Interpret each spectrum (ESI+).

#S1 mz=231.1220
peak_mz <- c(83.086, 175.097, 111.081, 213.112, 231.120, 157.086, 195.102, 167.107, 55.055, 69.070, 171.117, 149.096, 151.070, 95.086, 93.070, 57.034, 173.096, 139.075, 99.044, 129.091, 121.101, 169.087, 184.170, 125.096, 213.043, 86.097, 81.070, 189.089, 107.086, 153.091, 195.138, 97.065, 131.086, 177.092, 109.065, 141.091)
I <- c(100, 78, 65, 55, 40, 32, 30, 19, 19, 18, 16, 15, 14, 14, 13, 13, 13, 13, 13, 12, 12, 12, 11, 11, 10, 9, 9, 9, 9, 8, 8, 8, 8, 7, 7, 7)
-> Composition C11H19O5+; not identified further. Estimated probability 1.00. Retention time: 2.3 min.
Peaks: 55.055 = C4H7+ loss of C7H12O5; 57.034 = C3H5O+ loss of C8H14O4; 69.070 = C5H9+ loss of C6H10O5; 81.070 = C6H9+ loss of C5H10O5; 83.086 = C6H11+ loss of C5H8O5; 93.070 = C7H9+ loss of C4H10O5; 95.086 = C7H11+ loss of C4H8O5; 97.065 = C6H9O+ loss of C5H10O4; 99.044 = C5H7O2+ loss of C6H12O3; 107.086 = C8H11+ loss of C3H8O5; 109.065 = C7H9O+ loss of C4H10O4; 111.081 = C7H11O+ loss of C4H8O4; 129.091 = C7H13O2+ loss of C4H6O3; 131.086 = C10H11+ loss of CH8O5; 139.075 = C8H11O2+ loss of C3H8O3; 141.091 = C8H13O2+ loss of C3H6O3; 149.096 = C10H13O+ loss of CH6O4; 153.091 = C9H13O2+ loss of C2H6O3; 157.086 = C8H13O3+ loss of C3H6O2; 167.107 = C10H15O2+ loss of CH2O2 + H2O; 169.087 = C9H13O3+ loss of C2H6O2; 175.097 = C8H15O4+ loss of C3H4O; 177.092 = C11H13O2+ loss of 3 H2O; 195.102 = C11H15O3+ loss of 2 H2O; 213.112 = C11H17O4+ loss of H2O

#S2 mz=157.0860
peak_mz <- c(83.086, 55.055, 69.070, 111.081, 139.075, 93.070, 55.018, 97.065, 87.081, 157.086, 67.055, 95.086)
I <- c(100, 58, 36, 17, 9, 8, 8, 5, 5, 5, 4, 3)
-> Composition C8H13O3+; not identified further. Estimated probability 1.00. Retention time: 2.3 min.
Peaks: 55.018 = C3H3O+ loss of C5H10O2; 55.055 = C4H7+ loss of C4H6O3; 69.070 = C5H9+ loss of C3H4O3; 83.086 = C6H11+ loss of C2H2O3; 87.081 = C5H11O+ loss of C3H2O2; 93.070 = C7H9+ loss of CH2O2 + H2O; 97.065 = C6H9O+ loss of C2H4O2; 111.081 = C7H11O+ loss of CH2O2; 139.075 = C8H11O2+ loss of H2O; 157.086 = precursor

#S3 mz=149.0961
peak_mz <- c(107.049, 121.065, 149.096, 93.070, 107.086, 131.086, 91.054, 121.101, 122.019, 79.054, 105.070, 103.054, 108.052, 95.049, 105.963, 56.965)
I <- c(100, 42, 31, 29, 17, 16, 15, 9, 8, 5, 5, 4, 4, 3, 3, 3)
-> Composition C10H13O+; not identified further. Estimated probability 1.00. Retention time: 2.1 min.
Peaks: 79.054 = C6H7+ loss of C4H6O; 91.054 = C7H7+ loss of C3H6O; 93.070 = C7H9+ loss of C3H4O; 105.070 = C8H9+ loss of C2H4O; 107.049 = C7H7O+ loss of C3H6; 107.086 = C8H11+ loss of C2H2O; 121.065 = C8H9O+ loss of C2H4; 131.086 = C10H11+ loss of H2O; 149.096 = precursor

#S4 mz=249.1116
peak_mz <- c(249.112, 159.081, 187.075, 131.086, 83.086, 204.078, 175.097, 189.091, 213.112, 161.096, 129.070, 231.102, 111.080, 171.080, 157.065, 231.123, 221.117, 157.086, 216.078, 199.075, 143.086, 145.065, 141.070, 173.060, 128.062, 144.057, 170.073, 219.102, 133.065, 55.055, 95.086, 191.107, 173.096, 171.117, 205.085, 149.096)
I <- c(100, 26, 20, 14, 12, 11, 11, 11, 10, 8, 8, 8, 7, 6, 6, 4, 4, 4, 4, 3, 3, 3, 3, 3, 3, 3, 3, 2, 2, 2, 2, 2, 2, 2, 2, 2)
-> Composition C14H17O4+; not identified further. Estimated probability 1.00. Retention time: 2.3 min.
Peaks: 55.055 = C4H7+ loss of C10H10O4; 83.086 = C6H11+ loss of C8H6O4; 95.086 = C7H11+ loss of C7H6O4; 111.080 = C7H11O+ loss of C7H6O3; 128.062 = C10H8+•; 129.070 = C10H9+ loss of C4H8O4; 131.086 = C10H11+ loss of C4H6O4; 133.065 = C9H9O+ loss of C5H8O3; 141.070 = C11H9+ loss of C3H8O4; 143.086 = C11H11+ loss of C3H6O4; 144.057 = C10H8O+•; 145.065 = C10H9O+ loss of C4H8O3; 149.096 = C10H13O+ loss of C4H4O3; 157.065 = C11H9O+ loss of C3H8O3; 157.086 = C8H13O3+ loss of C6H4O; 159.081 = C11H11O+ loss of C3H6O3; 161.096 = C11H13O+ loss of C3H4O3; 171.080 = C12H11O+ loss of C2H6O3; 171.117 = C13H15+ loss of CH2O4; 173.060 = C11H9O2+ loss of C3H8O2; 173.096 = C12H13O+ loss of C2H4O3; 187.075 = C12H11O2+ loss of C2H6O2; 189.091 = C12H13O2+ loss of C2H4O2; 191.107 = C12H15O2+ loss of C2H2O2; 199.075 = C13H11O2+ loss of CH6O2; 204.078 = C12H12O3+•; 205.085 = C12H13O3+ loss of C2H4O; 216.078 = C13H12O3+•; 219.102 = C13H15O3+ loss of CH2O; 221.117 = C13H17O3+ loss of CO; 231.102 = C14H15O3+ loss of H2O; 249.112 = precursor

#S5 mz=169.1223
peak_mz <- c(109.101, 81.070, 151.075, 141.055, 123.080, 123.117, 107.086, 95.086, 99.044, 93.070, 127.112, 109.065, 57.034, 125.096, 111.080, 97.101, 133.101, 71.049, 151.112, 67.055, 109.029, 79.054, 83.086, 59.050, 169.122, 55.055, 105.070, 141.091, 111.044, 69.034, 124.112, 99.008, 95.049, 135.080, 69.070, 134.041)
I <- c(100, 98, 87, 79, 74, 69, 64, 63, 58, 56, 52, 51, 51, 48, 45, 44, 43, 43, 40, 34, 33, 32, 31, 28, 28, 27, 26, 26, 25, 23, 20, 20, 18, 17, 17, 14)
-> Composition C10H17O2+; not identified further. Estimated probability 1.00. Retention time: 2.2 min.
Peaks: 55.055 = C4H7+ loss of C6H10O2; 57.034 = C3H5O+ loss of C7H12O; 59.050 = C3H7O+ loss of C7H10O; 67.055 = C5H7+ loss of C5H10O2; 69.034 = C4H5O+ loss of C6H12O; 69.070 = C5H9+ loss of C5H8O2; 71.049 = C4H7O+ loss of C6H10O; 79.054 = C6H7+ loss of C4H10O2; 81.070 = C6H9+ loss of C4H8O2; 83.086 = C6H11+ loss of C4H6O2; 93.070 = C7H9+ loss of C3H8O2; 95.049 = C6H7O+ loss of C4H10O; 95.086 = C7H11+ loss of C3H6O2; 97.101 = C7H13+ loss of C3H4O2; 99.044 = C5H7O2+ loss of C5H10; 105.070 = C8H9+ loss of C2H8O2; 107.086 = C8H11+ loss of C2H6O2; 109.065 = C7H9O+ loss of C3H8O; 109.101 = C8H13+ loss of C2H4O2; 111.044 = C6H7O2+ loss of C4H10; 111.080 = C7H11O+ loss of C3H6O; 123.117 = C9H15+ loss of CH2O2; 127.112 = C8H15O+ loss of C2H2O; 135.080 = C9H11O+ loss of CH6O; 141.091 = C8H13O2+ loss of C2H4; 151.112 = C10H15O+ loss of H2O; 169.122 = precursor

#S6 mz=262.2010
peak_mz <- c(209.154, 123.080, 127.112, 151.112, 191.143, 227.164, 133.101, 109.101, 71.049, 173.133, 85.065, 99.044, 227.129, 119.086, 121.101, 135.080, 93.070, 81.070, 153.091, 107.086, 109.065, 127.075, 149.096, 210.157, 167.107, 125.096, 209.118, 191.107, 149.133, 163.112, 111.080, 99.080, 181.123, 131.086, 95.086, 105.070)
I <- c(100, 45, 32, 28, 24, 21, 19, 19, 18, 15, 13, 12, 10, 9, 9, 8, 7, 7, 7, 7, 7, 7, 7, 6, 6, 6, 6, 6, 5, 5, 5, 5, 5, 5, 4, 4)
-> C13H28NO4+; most likely C13H24O4 as [M+NH4]+. No structure assigned. Estimated probability 0.90. Retention time: 2.2 min.
Peaks: 71.049 = C4H7O+ loss of C9H21NO3; 81.070 = C6H9+ loss of C7H19NO4; 85.065 = C5H9O+ loss of C8H19NO3; 93.070 = C7H9+ loss of C6H19NO4; 95.086 = C7H11+ loss of C6H17NO4; 99.044 = C5H7O2+ loss of C8H21NO2; 99.080 = C6H11O+ loss of C7H17NO3; 105.070 = C8H9+ loss of C5H19NO4; 107.086 = C8H11+ loss of C5H17NO4; 109.065 = C7H9O+ loss of C6H19NO3; 109.101 = C8H13+ loss of C5H15NO4; 111.080 = C7H11O+ loss of C6H17NO3; 119.086 = C9H11+ loss of C4H17NO4; 127.075 = C7H11O2+ loss of C6H17NO2; 127.112 = C8H15O+ loss of C5H13NO3; 131.086 = C10H11+ loss of C3H17NO4; 135.080 = C9H11O+ loss of C4H17NO3; 149.096 = C10H13O+ loss of C3H15NO3; 149.133 = C11H17+ loss of C2H11NO4; 151.112 = C10H15O+ loss of C3H13NO3; 163.112 = C11H15O+ loss of C2H13NO3; 167.107 = C10H15O2+ loss of C3H13NO2; 173.133 = C13H17+ loss of H11NO4; 181.123 = C11H17O2+ loss of C2H11NO2; 191.143 = C13H19O+ loss of H9NO3; 209.154 = C13H21O2+ loss of 2 H2O + NH3; 227.164 = C13H23O3+ loss of H2O + NH3

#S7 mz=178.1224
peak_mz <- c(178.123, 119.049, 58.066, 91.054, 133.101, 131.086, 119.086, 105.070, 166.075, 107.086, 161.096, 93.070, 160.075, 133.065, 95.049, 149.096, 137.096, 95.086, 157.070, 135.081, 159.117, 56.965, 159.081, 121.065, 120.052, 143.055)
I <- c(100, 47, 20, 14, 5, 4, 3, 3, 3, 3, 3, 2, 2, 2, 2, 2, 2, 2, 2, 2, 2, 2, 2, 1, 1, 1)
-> Composition C11H16NO+; not identified further. Estimated probability 1.00. Retention time: 2.2 min.
Peaks: 58.066 = C3H8N+ loss of C8H8O; 91.054 = C7H7+ loss of C4H9NO; 93.070 = C7H9+ loss of C4H7NO; 95.049 = C6H7O+ loss of C5H9N; 105.070 = C8H9+ loss of C3H7NO; 107.086 = C8H11+ loss of C3H5NO; 119.049 = C8H7O+ loss of C3H9N; 119.086 = C9H11+ loss of C2H5NO; 131.086 = C10H11+ loss of CH5NO; 133.065 = C9H9O+ loss of C2H7N; 137.096 = C9H13O+ loss of C2H3N; 149.096 = C10H13O+ loss of CH3N; 161.096 = C11H13O+ loss of NH3; 178.123 = precursor
Ranked candidates for C11H16NO [M]+: (2-formylphenyl)methyl-trimethylazanium, C[N+](C)(C)Cc1ccccc1C=O (16%); trimethyl(phenacyl)azanium, C[N+](C)(C)CC(=O)c1ccccc1 (9%); (3-formylphenyl)methyl-trimethylazanium, C[N+](C)(C)Cc1cccc(C=O)c1 (6%); none of these (69%)

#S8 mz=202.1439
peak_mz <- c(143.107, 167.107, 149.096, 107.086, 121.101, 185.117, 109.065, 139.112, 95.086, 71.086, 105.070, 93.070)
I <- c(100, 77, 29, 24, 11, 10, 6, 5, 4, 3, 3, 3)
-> C10H20NO3+; most likely C10H16O3 as [M+NH4]+. No structure assigned. Estimated probability 0.99. Retention time: 2.3 min.
Peaks: 107.086 = C8H11+ loss of C2H9NO3; 109.065 = C7H9O+ loss of C3H11NO2; 139.112 = C9H15O+ loss of CH5NO2; 143.107 = C8H15O2+ loss of C2H5NO; 149.096 = C10H13O+ loss of 2 H2O + NH3; 167.107 = C10H15O2+ loss of H2O + NH3; 185.117 = C10H17O3+ loss of NH3

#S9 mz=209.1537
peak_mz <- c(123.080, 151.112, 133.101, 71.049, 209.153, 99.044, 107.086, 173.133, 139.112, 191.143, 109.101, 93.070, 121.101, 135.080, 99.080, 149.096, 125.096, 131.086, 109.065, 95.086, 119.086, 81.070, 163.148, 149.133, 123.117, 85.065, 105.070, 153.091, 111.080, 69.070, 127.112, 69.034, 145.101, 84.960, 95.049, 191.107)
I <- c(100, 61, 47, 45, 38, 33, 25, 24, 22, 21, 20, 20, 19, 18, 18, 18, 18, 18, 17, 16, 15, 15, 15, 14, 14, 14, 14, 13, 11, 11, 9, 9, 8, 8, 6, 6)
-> Composition C13H21O2+; not identified further. Estimated probability 1.00. Retention time: 2.2 min.
Peaks: 69.034 = C4H5O+ loss of C9H16O; 69.070 = C5H9+ loss of C8H12O2; 71.049 = C4H7O+ loss of C9H14O; 81.070 = C6H9+ loss of C7H12O2; 85.065 = C5H9O+ loss of C8H12O; 93.070 = C7H9+ loss of C6H12O2; 95.049 = C6H7O+ loss of C7H14O; 95.086 = C7H11+ loss of C6H10O2; 99.044 = C5H7O2+ loss of C8H14; 99.080 = C6H11O+ loss of C7H10O; 105.070 = C8H9+ loss of C5H12O2; 107.086 = C8H11+ loss of C5H10O2; 109.065 = C7H9O+ loss of C6H12O; 109.101 = C8H13+ loss of C5H8O2; 111.080 = C7H11O+ loss of C6H10O; 119.086 = C9H11+ loss of C4H10O2; 123.117 = C9H15+ loss of C4H6O2; 127.112 = C8H15O+ loss of C5H6O; 131.086 = C10H11+ loss of C3H10O2; 135.080 = C9H11O+ loss of C4H10O; 139.112 = C9H15O+ loss of C4H6O; 145.101 = C11H13+ loss of C2H8O2; 149.096 = C10H13O+ loss of C3H8O; 149.133 = C11H17+ loss of C2H4O2; 151.112 = C10H15O+ loss of C3H6O; 153.091 = C9H13O2+ loss of C4H8; 163.148 = C12H19+ loss of CH2O2; 173.133 = C13H17+ loss of 2 H2O; 191.143 = C13H19O+ loss of H2O; 209.153 = precursor

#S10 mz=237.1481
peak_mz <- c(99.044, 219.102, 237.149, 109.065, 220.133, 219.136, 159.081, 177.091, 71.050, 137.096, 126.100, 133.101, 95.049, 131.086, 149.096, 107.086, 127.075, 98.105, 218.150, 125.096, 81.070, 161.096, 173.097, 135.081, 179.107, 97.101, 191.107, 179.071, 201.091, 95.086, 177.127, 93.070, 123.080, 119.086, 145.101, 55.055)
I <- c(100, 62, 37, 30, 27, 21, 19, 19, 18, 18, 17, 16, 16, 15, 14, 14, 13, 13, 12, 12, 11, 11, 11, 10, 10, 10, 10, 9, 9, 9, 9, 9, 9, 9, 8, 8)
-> Composition C14H21O3+; not identified further. Estimated probability 0.99. Retention time: 2.2 min.
Peaks: 55.055 = C4H7+ loss of C10H14O3; 71.050 = C4H7O+ loss of C10H14O2; 81.070 = C6H9+ loss of C8H12O3; 93.070 = C7H9+ loss of C7H12O3; 95.049 = C6H7O+ loss of C8H14O2; 95.086 = C7H11+ loss of C7H10O3; 97.101 = C7H13+ loss of C7H8O3; 99.044 = C5H7O2+ loss of C9H14O; 107.086 = C8H11+ loss of C6H10O3; 109.065 = C7H9O+ loss of C7H12O2; 119.086 = C9H11+ loss of C5H10O3; 127.075 = C7H11O2+ loss of C7H10O; 131.086 = C10H11+ loss of C4H10O3; 135.081 = C9H11O+ loss of C5H10O2; 137.096 = C9H13O+ loss of C5H8O2; 145.101 = C11H13+ loss of C3H8O3; 149.096 = C10H13O+ loss of C4H8O2; 159.081 = C11H11O+ loss of C3H10O2; 161.096 = C11H13O+ loss of C3H8O2; 173.097 = C12H13O+ loss of C2H8O2; 177.091 = C11H13O2+ loss of C3H8O; 177.127 = C12H17O+ loss of C2H4O2; 179.071 = C10H11O3+ loss of C4H10; 179.107 = C11H15O2+ loss of C3H6O; 191.107 = C12H15O2+ loss of C2H6O; 237.149 = precursor

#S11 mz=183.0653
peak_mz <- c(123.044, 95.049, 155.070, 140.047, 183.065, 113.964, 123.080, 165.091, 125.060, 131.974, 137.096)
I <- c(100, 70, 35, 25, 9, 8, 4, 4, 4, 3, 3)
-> C9H11O4+; most likely C9H10O4 as [M+H]+. No structure assigned. Estimated probability 0.97. Retention time: 2.3 min.
Peaks: 95.049 = C6H7O+ loss of C3H4O3; 123.044 = C7H7O2+ loss of C2H4O2; 140.047 = C7H8O3+•; 155.070 = C8H11O3+ loss of CO; 183.065 = precursor
Ranked candidates for C9H10O4 [M+H]+: Syringaldehyde, COc1cc(C=O)cc(OC)c1O (29%); 5-hydroxy-2,4-dimethoxybenzaldehyde, COc1cc(OC)c(C=O)cc1O (3%); 4-hydroxy-2,5-dimethoxybenzaldehyde, COc1cc(C=O)c(OC)cc1O (3%); none of these (65%)

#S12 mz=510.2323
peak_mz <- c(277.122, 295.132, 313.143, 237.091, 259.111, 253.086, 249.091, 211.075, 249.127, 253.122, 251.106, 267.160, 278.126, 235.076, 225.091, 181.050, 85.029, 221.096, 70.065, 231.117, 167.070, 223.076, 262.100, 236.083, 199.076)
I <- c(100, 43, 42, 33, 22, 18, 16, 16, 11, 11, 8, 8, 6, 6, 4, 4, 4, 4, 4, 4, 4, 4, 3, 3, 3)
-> C25H36NO10+; most likely C25H32O10 as [M+NH4]+. No structure assigned. Estimated probability 0.97. Retention time: 2.2 min.
Peaks: 181.050 = C9H9O4+; 211.075 = C14H11O2+; 225.091 = C15H13O2+; 235.076 = C16H11O2+; 237.091 = C16H13O2+; 249.091 = C17H13O2+; 249.127 = C18H17O+; 251.106 = C17H15O2+; 253.086 = C16H13O3+; 253.122 = C17H17O2+; 259.111 = C19H15O+; 267.160 = C15H23O4+; 277.122 = C19H17O2+; 313.143 = C19H21O4+ loss of C6H15NO6

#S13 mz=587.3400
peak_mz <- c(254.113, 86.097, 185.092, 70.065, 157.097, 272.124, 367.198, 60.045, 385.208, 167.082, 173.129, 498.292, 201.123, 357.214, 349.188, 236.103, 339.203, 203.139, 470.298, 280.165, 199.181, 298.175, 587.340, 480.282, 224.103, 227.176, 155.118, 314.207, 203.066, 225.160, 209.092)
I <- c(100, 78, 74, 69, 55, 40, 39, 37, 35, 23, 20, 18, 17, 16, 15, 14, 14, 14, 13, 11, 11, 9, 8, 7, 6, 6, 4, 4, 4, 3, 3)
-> C26H47N6O9+; most likely C26H46N6O9 as [M+H]+. No structure assigned. Estimated probability 0.99. Retention time: 2.3 min.
Peaks: 60.045 = C2H6NO+; 70.065 = C4H8N+; 86.097 = C5H12N+; 155.118 = C8H15N2O+; 157.097 = C7H13N2O2+; 167.082 = C8H11N2O2+; 173.129 = C8H17N2O2+; 185.092 = C8H13N2O3+; 199.181 = C11H23N2O+; 201.123 = C9H17N2O3+; 203.139 = C9H19N2O3+; 224.103 = C10H14N3O3+; 227.176 = C12H23N2O2+; 236.103 = C11H14N3O3+; 254.113 = C11H16N3O4+; 272.124 = C11H18N3O5+; 280.165 = C14H22N3O3+; 298.175 = C14H24N3O4+; 385.208 = C17H29N4O6+; 470.298 = C22H40N5O6+ loss of C4H7NO3; 480.282 = C23H38N5O6+ loss of C3H9NO3; 498.292 = C23H40N5O7+ loss of C3H7NO2; 587.340 = precursor

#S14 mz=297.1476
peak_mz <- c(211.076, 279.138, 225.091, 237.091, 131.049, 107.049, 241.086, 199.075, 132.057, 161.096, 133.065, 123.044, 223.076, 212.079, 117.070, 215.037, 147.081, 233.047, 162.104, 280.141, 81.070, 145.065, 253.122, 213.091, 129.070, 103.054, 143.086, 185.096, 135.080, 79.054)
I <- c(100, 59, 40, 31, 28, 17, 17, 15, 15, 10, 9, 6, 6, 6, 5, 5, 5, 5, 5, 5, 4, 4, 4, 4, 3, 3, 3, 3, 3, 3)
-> C19H21O3+; most likely C19H20O3 as [M+H]+. No structure assigned. Estimated probability 0.98. Retention time: 2.3 min.
Peaks: 81.070 = C6H9+; 107.049 = C7H7O+ loss of C12H14O2; 117.070 = C9H9+ loss of C10H12O3; 123.044 = C7H7O2+ loss of C12H14O; 131.049 = C9H7O+ loss of C10H14O2; 132.057 = C9H8O+•; 133.065 = C9H9O+ loss of C10H12O2; 145.065 = C10H9O+ loss of C9H12O2; 147.081 = C10H11O+ loss of C9H10O2; 161.096 = C11H13O+ loss of C8H8O2; 199.075 = C13H11O2+ loss of C6H10O; 211.076 = C14H11O2+ loss of C5H10O; 223.076 = C15H11O2+ loss of C4H10O; 225.091 = C15H13O2+ loss of C4H8O; 237.091 = C16H13O2+ loss of C3H8O; 241.086 = C15H13O3+ loss of C4H8; 253.122 = C17H17O2+ loss of C2H4O; 279.138 = C19H19O2+ loss of H2O
Ranked candidates for C19H20O3 [M+H]+: Acerogenin L, O=C1CCCCc2ccc(cc2)Oc2cc(ccc2O)CC1 (6%); Oc1ccc2cc1Oc1ccc(cc1)CCC(O)CCC=C2 (in silico) (4%); none of these (90%)

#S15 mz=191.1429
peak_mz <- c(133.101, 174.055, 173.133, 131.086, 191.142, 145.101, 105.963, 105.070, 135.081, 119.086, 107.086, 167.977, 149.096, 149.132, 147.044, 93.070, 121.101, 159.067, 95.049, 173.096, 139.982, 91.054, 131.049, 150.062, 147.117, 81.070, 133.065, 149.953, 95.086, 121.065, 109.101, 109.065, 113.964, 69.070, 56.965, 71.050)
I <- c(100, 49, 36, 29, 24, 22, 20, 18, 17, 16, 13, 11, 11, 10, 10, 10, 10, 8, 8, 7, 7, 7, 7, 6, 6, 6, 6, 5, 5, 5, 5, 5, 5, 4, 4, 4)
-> Composition C13H19O+; not identified further. Estimated probability 1.00. Retention time: 2.2 min.
Peaks: 69.070 = C5H9+ loss of C8H10O; 71.050 = C4H7O+ loss of C9H12; 81.070 = C6H9+ loss of C7H10O; 91.054 = C7H7+ loss of C6H12O; 93.070 = C7H9+ loss of C6H10O; 95.049 = C6H7O+ loss of C7H12; 95.086 = C7H11+ loss of C6H8O; 105.070 = C8H9+ loss of C5H10O; 107.086 = C8H11+ loss of C5H8O; 109.065 = C7H9O+ loss of C6H10; 109.101 = C8H13+ loss of C5H6O; 119.086 = C9H11+ loss of C4H8O; 121.065 = C8H9O+ loss of C5H10; 131.086 = C10H11+ loss of C3H8O; 133.065 = C9H9O+ loss of C4H10; 135.081 = C9H11O+ loss of C4H8; 145.101 = C11H13+ loss of C2H6O; 147.117 = C11H15+ loss of C2H4O; 149.096 = C10H13O+ loss of C3H6; 149.132 = C11H17+ loss of C2H2O; 173.133 = C13H17+ loss of H2O; 191.142 = precursor

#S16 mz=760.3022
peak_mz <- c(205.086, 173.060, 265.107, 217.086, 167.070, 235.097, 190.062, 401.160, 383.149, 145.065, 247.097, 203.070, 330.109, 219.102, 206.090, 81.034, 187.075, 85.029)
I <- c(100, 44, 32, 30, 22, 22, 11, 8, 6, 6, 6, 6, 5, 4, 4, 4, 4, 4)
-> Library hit: Eleutheroside E; C34H46O18; [M+NH4]+; C1(Oc2c(OC)cc(C3OCC4C(c5cc(OC)c(OC6OC(CO)C(O)C(O)C6O)c(OC)c5)OCC34)cc2OC)OC(CO)C(O)C(O)C1O. A positional isomer or stereoisomer could give the same spectrum. Retention time: 2.3 min.
Peaks: 167.070 = C9H11O3+; 173.060 = C11H9O2+; 190.062 = C11H10O3+•; 203.070 = C12H11O3+; 205.086 = C12H13O3+; 217.086 = C13H13O3+; 219.102 = C13H15O3+; 235.097 = C13H15O4+; 247.097 = C14H15O4+; 265.107 = C14H17O5+; 383.149 = C22H23O6+; 401.160 = C22H25O7+

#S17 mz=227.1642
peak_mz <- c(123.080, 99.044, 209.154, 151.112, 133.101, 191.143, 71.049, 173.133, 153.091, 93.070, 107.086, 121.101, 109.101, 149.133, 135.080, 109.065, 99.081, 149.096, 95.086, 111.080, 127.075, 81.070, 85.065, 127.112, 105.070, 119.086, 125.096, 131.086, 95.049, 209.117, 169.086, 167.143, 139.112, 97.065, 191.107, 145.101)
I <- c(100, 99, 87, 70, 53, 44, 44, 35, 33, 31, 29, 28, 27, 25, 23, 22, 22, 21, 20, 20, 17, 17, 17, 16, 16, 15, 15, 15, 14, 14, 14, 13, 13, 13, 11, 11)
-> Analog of 7-methylidene-10-oxo-4-propan-2-ylundec-5-enoic acid (C=C(C=CC(CCC(=O)O)C(C)C)CCC(C)=O); mass difference -26.0157, -C2H2. 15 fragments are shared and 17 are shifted. Likely C13H22O3, observed as [M+H]+. The link is tentative. Retention time: 2.2 min.
Peaks: 71.049 = C4H7O+ loss of C9H16O2; 81.070 = C6H9+ loss of C7H14O3; 85.065 = C5H9O+ loss of C8H14O2; 93.070 = C7H9+ loss of C6H14O3; 95.049 = C6H7O+ loss of C7H16O2; 95.086 = C7H11+ loss of C6H12O3; 97.065 = C6H9O+ loss of C7H14O2; 99.044 = C5H7O2+ loss of C8H16O; 105.070 = C8H9+ loss of C5H14O3; 107.086 = C8H11+ loss of C5H12O3; 109.065 = C7H9O+ loss of C6H14O2; 109.101 = C8H13+ loss of C5H10O3; 111.080 = C7H11O+ loss of C6H12O2; 119.086 = C9H11+ loss of C4H12O3; 127.075 = C7H11O2+ loss of C6H12O; 127.112 = C8H15O+ loss of C5H8O2; 131.086 = C10H11+ loss of C3H12O3; 139.112 = C9H15O+ loss of C4H8O2; 149.096 = C10H13O+ loss of C3H10O2; 149.133 = C11H17+ loss of C2H6O3; 151.112 = C10H15O+ loss of C3H8O2; 153.091 = C9H13O2+ loss of C4H10O; 167.143 = C11H19O+ loss of C2H4O2; 173.133 = C13H17+ loss of 3 H2O; 191.143 = C13H19O+ loss of 2 H2O; 209.154 = C13H21O2+ loss of H2O

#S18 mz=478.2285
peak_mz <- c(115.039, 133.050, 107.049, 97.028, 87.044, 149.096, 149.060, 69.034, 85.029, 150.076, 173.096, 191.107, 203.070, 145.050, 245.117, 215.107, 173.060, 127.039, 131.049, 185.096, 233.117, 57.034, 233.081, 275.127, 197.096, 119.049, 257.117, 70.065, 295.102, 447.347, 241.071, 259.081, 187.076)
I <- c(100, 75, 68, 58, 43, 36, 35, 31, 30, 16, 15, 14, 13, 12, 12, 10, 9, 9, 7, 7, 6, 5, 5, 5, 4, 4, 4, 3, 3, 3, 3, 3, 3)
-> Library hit: CC(CCc1ccc(O)cc1)OC1OC(COC2OCC(O)(CO)C2O)C(O)C(O)C1O; C21H32O11; [M+NH4]+. No standard was run, so an isomer is possible. Retention time: 2.2 min.
Peaks: 57.034 = C3H5O+; 69.034 = C4H5O+; 85.029 = C4H5O2+; 87.044 = C4H7O2+; 97.028 = C5H5O2+; 107.049 = C7H7O+; 115.039 = C5H7O3+; 119.049 = C8H7O+; 127.039 = C6H7O3+; 131.049 = C9H7O+; 133.050 = C5H9O4+; 145.050 = C6H9O4+; 149.060 = C9H9O2+; 149.096 = C10H13O+; 150.076 = C5H12NO4+; 173.060 = C11H9O2+; 173.096 = C12H13O+; 185.096 = C13H13O+; 187.076 = C12H11O2+; 191.107 = C12H15O2+; 197.096 = C14H13O+; 203.070 = C12H11O3+; 215.107 = C14H15O2+; 233.081 = C13H13O4+; 233.117 = C14H17O3+; 245.117 = C15H17O3+

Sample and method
Species: Homo sapiens
Acquired on: Q Exactive
Sample metadata: clinical group: healthy; method: C18 positive ESI, Q Exactive; extract: ethanol-water (9:1); material: oral cavity
Title: Amerindians UrbanizationGradient
